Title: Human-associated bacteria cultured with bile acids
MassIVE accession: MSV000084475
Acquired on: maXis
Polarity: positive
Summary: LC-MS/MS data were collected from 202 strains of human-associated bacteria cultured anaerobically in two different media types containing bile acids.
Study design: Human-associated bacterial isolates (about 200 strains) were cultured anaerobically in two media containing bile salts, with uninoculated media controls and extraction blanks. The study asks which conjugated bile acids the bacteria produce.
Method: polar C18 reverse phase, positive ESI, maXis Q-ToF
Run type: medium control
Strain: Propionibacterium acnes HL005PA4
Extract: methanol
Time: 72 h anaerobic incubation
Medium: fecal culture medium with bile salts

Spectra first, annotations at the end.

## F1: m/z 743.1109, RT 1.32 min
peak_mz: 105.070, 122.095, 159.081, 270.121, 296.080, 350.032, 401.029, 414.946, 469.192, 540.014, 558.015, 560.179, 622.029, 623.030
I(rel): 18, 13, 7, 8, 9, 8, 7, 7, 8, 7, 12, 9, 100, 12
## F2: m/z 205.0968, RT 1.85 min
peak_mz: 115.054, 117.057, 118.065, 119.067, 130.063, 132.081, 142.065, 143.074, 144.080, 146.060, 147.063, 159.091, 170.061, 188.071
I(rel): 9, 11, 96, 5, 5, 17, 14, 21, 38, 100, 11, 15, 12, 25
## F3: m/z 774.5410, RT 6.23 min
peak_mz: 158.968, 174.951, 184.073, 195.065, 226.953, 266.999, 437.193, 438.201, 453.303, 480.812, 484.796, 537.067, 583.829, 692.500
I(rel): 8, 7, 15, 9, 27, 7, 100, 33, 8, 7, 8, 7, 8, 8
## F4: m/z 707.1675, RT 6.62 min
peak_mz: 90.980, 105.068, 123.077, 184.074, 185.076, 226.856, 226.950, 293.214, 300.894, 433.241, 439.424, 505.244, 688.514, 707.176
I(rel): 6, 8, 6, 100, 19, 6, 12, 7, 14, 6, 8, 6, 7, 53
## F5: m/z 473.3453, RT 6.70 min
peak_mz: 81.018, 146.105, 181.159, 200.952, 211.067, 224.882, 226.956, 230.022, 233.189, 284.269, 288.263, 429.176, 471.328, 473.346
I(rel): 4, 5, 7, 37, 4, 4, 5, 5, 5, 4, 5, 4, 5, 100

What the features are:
F1 (743.1109): No annotation.
F2 (205.0968): Level 2: Tryptophan | C11H12N2O2 | [M+H]+ | NC(Cc1c[nH]c2ccccc12)C(=O)O.
Peaks:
- 188.071: C11H10NO2+
- 159.091: C10H11N2+ tryptophan immonium
- 146.060: C9H8NO+
- 144.080: C10H10N+
- 143.074: C10H9N+•
- 142.065: C10H8N+
- 132.081: C9H10N+ (*Cc1c[nH]c2ccccc12)
- 118.065: C8H8N+ (*c1c[nH]c2ccccc12)
- 117.057: C8H7N+•
- 115.054: C9H7+
F3 (774.5410): No annotation.
F4 (707.1675): Not annotated.
F5 (473.3453): Unassigned.
